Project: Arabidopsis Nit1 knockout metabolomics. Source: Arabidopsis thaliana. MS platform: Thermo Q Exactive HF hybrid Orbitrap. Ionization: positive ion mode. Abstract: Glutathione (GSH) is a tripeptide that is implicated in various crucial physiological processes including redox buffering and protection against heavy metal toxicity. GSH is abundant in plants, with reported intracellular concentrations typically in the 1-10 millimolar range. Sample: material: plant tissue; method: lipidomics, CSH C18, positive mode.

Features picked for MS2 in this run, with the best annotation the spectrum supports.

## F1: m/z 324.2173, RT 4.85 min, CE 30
> 40 %: m/z 149.024 [C8H5O3+]
≤ 10 %: m/z 205.086, 219.113, 321.731
What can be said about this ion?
Ion formula C18H30NO4+; adduct and structure open. Class: Benzene and substituted derivatives. May be an in-source fragment.

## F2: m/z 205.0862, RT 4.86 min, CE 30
> 40 %: m/z 149.024 [C8H5O3+ loss of C4H8]
What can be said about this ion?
Ion formula C12H13O3+; adduct and structure open. May be an in-source fragment.

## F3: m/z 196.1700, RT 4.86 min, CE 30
> 40 %: m/z 196.170 [precursor]
≤ 10 %: m/z 95.086 [C7H11+], 84.045 [C4H6NO+], 81.070 [C6H9+]
Best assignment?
Ion formula C12H22NO+; adduct and structure open.

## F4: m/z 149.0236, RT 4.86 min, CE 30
> 40 %: m/z 149.024 [precursor]
10–40 %: m/z 121.029 [C7H5O2+ loss of CO]
≤ 10 %: m/z 121.040, 93.033 [C6H5O+ loss of C2O2], 111.044
What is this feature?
Ion formula C8H5O3+; adduct and structure open.

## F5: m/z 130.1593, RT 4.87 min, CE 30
> 40 %: m/z 130.159 [precursor], 88.112 [C5H14N+ loss of C3H6]
10–40 %: m/z 74.097 [C4H12N+ loss of C4H8]
Annotation?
Ion formula C8H20N+; adduct and structure open. Class: Organonitrogen compounds.

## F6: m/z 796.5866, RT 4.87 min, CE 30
> 40 %: m/z 184.073 [C5H15NO4P+]
≤ 10 %: m/z 86.097 [C5H12N+], 796.585 [precursor], 125.000 [C2H6O4P+]
Best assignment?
Best ion formula, uncertain: C45H83NO8P+.

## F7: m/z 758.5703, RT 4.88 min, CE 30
> 40 %: m/z 184.074 [C5H15NO4P+]
≤ 10 %: m/z 86.097 [C5H12N+], 758.570 [precursor], 125.000 [C2H6O4P+]
Identity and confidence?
[M+H]+ of PC 34:2, C42H80NO8P.

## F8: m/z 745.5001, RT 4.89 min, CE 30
> 40 %: m/z 195.003 [C3H9NaO6P+]
10–40 %: m/z 745.500 [precursor], 551.504 [C35H67O4+]
≤ 10 %: m/z 71.086 [C5H11+], 573.486 [C35H66NaO4+], 95.086, 176.993
What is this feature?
C38H75NaO10P+; most likely C38H75O10P as [M+Na]+. No structure assigned.

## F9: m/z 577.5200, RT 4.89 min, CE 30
> 40 %: m/z 577.519 [precursor]
10–40 %: m/z 95.086 [C7H11+], 81.070 [C6H9+], 83.086 [C6H11+], 109.101 [C8H13+], 71.086 [C5H11+], 85.101 [C6H13+], 97.101 [C7H13+]
≤ 10 %: m/z 121.101 [C9H13+], 135.117 [C10H15+]
What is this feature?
Ion formula C37H69O4+; adduct and structure open. Class: Glycerolipids.

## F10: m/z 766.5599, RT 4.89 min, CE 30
> 40 %: m/z 577.520 [C37H69O4+], 625.520
10–40 %: m/z 95.086 [C7H11+], 81.070 [C6H9+], 109.101 [C8H13+], 83.086 [C6H11+]
≤ 10 %: m/z 121.101 [C9H13+], 93.070 [C7H9+], 71.086 [C5H11+], 97.101 [C7H13+]
Which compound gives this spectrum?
Ion formula C40H81NO10P+; adduct and structure open. Class: Glycerophospholipids.

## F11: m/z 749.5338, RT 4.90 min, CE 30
> 40 %: m/z 577.520 [C37H69O4+]
10–40 %: m/z 95.086 [C7H11+]
≤ 10 %: m/z 81.070 [C6H9+], 83.086 [C6H11+], 109.101 [C8H13+], 71.086 [C5H11+], 97.101 [C7H13+], 313.274 [C19H37O3+], 85.101 [C6H13+], 265.253 [C18H33O+]
What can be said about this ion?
C40H78O10P+; most likely C40H77O10P as [M+H]+. No structure assigned.

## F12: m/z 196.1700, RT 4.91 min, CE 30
> 40 %: m/z 196.170 [precursor]
≤ 10 %: m/z 84.045 [C4H6NO+], 81.070 [C6H9+], 95.085 [C7H11+]
What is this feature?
Ion formula C12H22NO+; adduct and structure open.

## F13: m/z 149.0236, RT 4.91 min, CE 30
> 40 %: m/z 149.024 [precursor]
10–40 %: m/z 121.029 [C7H5O2+ loss of CO]
≤ 10 %: m/z 121.040, 93.034 [C6H5O+ loss of C2O2], 111.044
Which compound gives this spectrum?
Ion formula C8H5O3+; adduct and structure open.

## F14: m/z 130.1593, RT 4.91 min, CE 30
> 40 %: m/z 130.159 [precursor], 88.112 [C5H14N+ loss of C3H6]
≤ 10 %: m/z 74.097 [C4H12N+ loss of C4H8]
What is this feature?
Ion formula C8H20N+; adduct and structure open.

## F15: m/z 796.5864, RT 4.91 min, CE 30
> 40 %: m/z 184.074 [C5H15NO4P+]
≤ 10 %: m/z 86.097 [C5H12N+], 796.586 [precursor], 125.000 [C2H6O4P+]
Annotation?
Best ion formula, uncertain: C45H83NO8P+.

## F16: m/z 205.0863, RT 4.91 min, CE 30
> 40 %: m/z 149.024 [C8H5O3+ loss of C4H8]
What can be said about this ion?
Ion formula C12H13O3+; adduct and structure open. May be an in-source fragment.

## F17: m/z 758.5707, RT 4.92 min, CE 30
> 40 %: m/z 184.073 [C5H15NO4P+]
≤ 10 %: m/z 86.097 [C5H12N+], 758.570 [precursor], 125.000 [C2H6O4P+]
Annotation?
[M+H]+ of PC 34:2, C42H80NO8P.

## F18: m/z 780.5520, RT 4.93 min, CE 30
> 40 %: m/z 146.982 [C2H5NaO4P+], 780.552 [precursor], 184.074, 721.479 [C39H71NaO8P+ loss of C3H9N], 597.486, 86.097 [C5H12N+]
10–40 %: m/z 575.503 [C37H67O4+], 95.086 [C7H11+]
≤ 10 %: m/z 81.070 [C6H9+], 109.102 [C8H13+]
Which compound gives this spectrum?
C42H80NNaO8P+; most likely C42H80NO8P as [M+Na]+. No structure assigned. Class: Glycerophospholipids.

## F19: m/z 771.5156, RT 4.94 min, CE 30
> 40 %: m/z 195.003 [C3H9NaO6P+]
10–40 %: m/z 184.074 [C9H12O4+•], 771.514 [precursor], 311.259 [C19H35O3+], 574.491, 338.278, 312.262, 337.274 [C21H37O3+], 577.519 [C37H69O4+]
≤ 10 %: m/z 81.070 [C6H9+]
Best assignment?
Best ion formula, uncertain: C40H77NaO10P+.

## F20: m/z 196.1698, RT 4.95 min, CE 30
> 40 %: m/z 196.170 [precursor]
≤ 10 %: m/z 84.045 [C4H6NO+], 95.085 [C7H11+], 81.070 [C6H9+]
What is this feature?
Ion formula C12H22NO+; adduct and structure open.

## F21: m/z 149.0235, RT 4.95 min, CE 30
> 40 %: m/z 149.024 [precursor]
10–40 %: m/z 121.028 [C7H5O2+ loss of CO]
≤ 10 %: m/z 121.039, 93.034 [C6H5O+ loss of C2O2], 111.044
Annotation?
Ion formula C8H5O3+; adduct and structure open.

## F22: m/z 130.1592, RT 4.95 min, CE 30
> 40 %: m/z 130.159 [precursor], 88.112 [C5H14N+ loss of C3H6]
10–40 %: m/z 74.097 [C4H12N+ loss of C4H8]
What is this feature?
Ion formula C8H20N+; adduct and structure open.

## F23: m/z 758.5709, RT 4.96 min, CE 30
> 40 %: m/z 184.073 [C5H15NO4P+]
10–40 %: m/z 86.097 [C5H12N+]
≤ 10 %: m/z 758.569 [precursor], 125.000 [C2H6O4P+]
Best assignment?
[M+H]+ of PC 34:2, C42H80NO8P.

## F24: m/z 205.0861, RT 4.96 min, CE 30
> 40 %: m/z 149.024 [C8H5O3+ loss of C4H8]
Which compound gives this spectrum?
Ion formula C12H13O3+; adduct and structure open.

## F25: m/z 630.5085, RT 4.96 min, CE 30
> 40 %: m/z 335.258 [C21H35O3+]
10–40 %: m/z 81.070 [C6H9+], 95.086 [C7H11+], 93.070 [C7H9+], 121.101 [C9H13+], 261.221 [C18H29O+], 109.101 [C8H13+], 79.054 [C6H7+], 107.086 [C8H11+], 595.473 [C39H63O4+ loss of H2O + NH3]
Best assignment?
Fragments are those of a diacylglycerol. Mass fits DG 18:3_18:3, C39H64O5, as [M+NH4]+. Double-bond positions are not determined.

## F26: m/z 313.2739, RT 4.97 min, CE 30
> 40 %: m/z 313.274 [precursor]
10–40 %: m/z 71.086 [C5H11+], 85.101 [C6H13+], 95.086 [C7H11+]
≤ 10 %: m/z 81.070 [C6H9+], 83.086 [C6H11+], 109.101 [C8H13+], 257.248 [C16H33O2+ loss of C3H4O], 97.101 [C7H13+], 123.117 [C9H15+]
Identity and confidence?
Ion formula C19H37O3+; adduct and structure open. Class: Glycerolipids.

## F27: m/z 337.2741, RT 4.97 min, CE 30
> 40 %: m/z 337.274 [precursor]
10–40 %: m/z 81.070 [C6H9+], 95.086 [C7H11+], 109.101 [C8H13+], 83.086 [C6H11+], 123.117 [C9H15+], 97.101 [C7H13+], 263.237 [C18H31O+ loss of C3H6O2]
≤ 10 %: m/z 93.070 [C7H9+], 121.101 [C9H13+]
Identity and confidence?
Ion formula C21H37O3+; adduct and structure open. May be an in-source fragment.

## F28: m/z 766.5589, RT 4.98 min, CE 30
> 40 %: m/z 577.520 [C37H69O4+]
10–40 %: m/z 95.086 [C7H11+]
≤ 10 %: m/z 81.070 [C6H9+], 83.086 [C6H11+], 71.086 [C5H11+], 97.101 [C7H13+], 85.101 [C6H13+], 109.101 [C8H13+], 135.117 [C10H15+], 265.254 [C18H33O+]
Identity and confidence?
phosphatidylglycerol (or its isomer BMP); PG 34:1; C40H77O10P; [M+NH4]+. Sum composition; the individual chains are not resolved.

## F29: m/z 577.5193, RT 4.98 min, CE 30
> 40 %: m/z 577.519 [precursor]
10–40 %: m/z 95.086 [C7H11+], 81.070 [C6H9+], 83.086 [C6H11+], 71.086 [C5H11+], 109.101 [C8H13+], 97.101 [C7H13+]
≤ 10 %: m/z 85.101 [C6H13+], 121.101 [C9H13+], 135.117 [C10H15+]
Which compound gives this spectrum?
Ion formula C37H69O4+; adduct and structure open. Class: Glycerolipids.

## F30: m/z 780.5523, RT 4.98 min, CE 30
> 40 %: m/z 146.982 [C2H5NaO4P+], 780.552 [precursor], 721.478 [C39H71NaO8P+ loss of C3H9N], 597.486, 86.097 [C5H12N+]
10–40 %: m/z 575.504 [C37H67O4+], 184.074
≤ 10 %: m/z 95.086 [C7H11+], 81.070 [C6H9+], 465.238 [C23H39NaO6P+]
What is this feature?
C42H80NNaO8P+; most likely C42H80NO8P as [M+Na]+. No structure assigned. Class: Glycerophospholipids.

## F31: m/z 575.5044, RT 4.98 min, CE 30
> 40 %: m/z 575.503 [precursor]
10–40 %: m/z 95.086 [C7H11+], 81.070 [C6H9+], 109.101 [C8H13+], 71.086 [C5H11+]
≤ 10 %: m/z 83.086 [C6H11+], 123.117 [C9H15+], 85.101 [C6H13+], 263.237 [C18H31O+], 97.101 [C7H13+]
Identity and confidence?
Ion formula C37H67O4+; adduct and structure open.

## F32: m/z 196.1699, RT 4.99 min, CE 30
> 40 %: m/z 196.170 [precursor]
≤ 10 %: m/z 81.070 [C6H9+], 95.086 [C7H11+], 84.045 [C4H6NO+]
Annotation?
Ion formula C12H22NO+; adduct and structure open.

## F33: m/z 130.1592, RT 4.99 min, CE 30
> 40 %: m/z 130.159 [precursor], 88.112 [C5H14N+ loss of C3H6]
10–40 %: m/z 74.097 [C4H12N+ loss of C4H8]
Best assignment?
Ion formula C8H20N+; adduct and structure open. Class: Organonitrogen compounds.

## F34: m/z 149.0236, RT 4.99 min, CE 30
> 40 %: m/z 149.024 [precursor]
10–40 %: m/z 121.029 [C7H5O2+ loss of CO]
≤ 10 %: m/z 121.040, 93.034 [C6H5O+ loss of C2O2], 111.045
Annotation?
Ion formula C8H5O3+; adduct and structure open.

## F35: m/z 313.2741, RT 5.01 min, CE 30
> 40 %: m/z 313.274 [precursor]
10–40 %: m/z 71.086 [C5H11+], 95.086 [C7H11+], 85.101 [C6H13+]
≤ 10 %: m/z 83.086 [C6H11+], 81.070 [C6H9+], 109.101 [C8H13+], 257.248 [C16H33O2+ loss of C3H4O], 97.101 [C7H13+], 239.238 [C16H31O+ loss of C3H6O2]
Identity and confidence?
Ion formula C19H37O3+; adduct and structure open. Class: Glycerolipids.

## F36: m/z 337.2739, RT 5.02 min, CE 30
> 40 %: m/z 337.274 [precursor]
10–40 %: m/z 95.086 [C7H11+], 81.070 [C6H9+], 109.101 [C8H13+], 83.086 [C6H11+], 123.117 [C9H15+], 263.237 [C18H31O+ loss of C3H6O2], 93.070 [C7H9+], 97.101 [C7H13+]
≤ 10 %: m/z 121.101 [C9H13+]
Identity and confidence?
Ion formula C21H37O3+; adduct and structure open.

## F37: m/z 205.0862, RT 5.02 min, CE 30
> 40 %: m/z 149.023 [C8H5O3+ loss of C4H8]
What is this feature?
Ion formula C12H13O3+; adduct and structure open.
Chance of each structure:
6% 4-acetyl-2-prop-2-enoxybenzaldehyde, C=CCOc1cc(C(C)=O)ccc1C=O as [M+H]+
4% Monobutyl phthalate, CCCCOC(=O)c1ccccc1C(=O)O as [M+H-H2O]+
90% none of these

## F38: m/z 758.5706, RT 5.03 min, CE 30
> 40 %: m/z 184.074 [C5H15NO4P+]
≤ 10 %: m/z 86.097 [C5H12N+], 758.569 [precursor], 125.000 [C2H6O4P+]
Identity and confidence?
[M+H]+ of PC 34:2, C42H80NO8P.
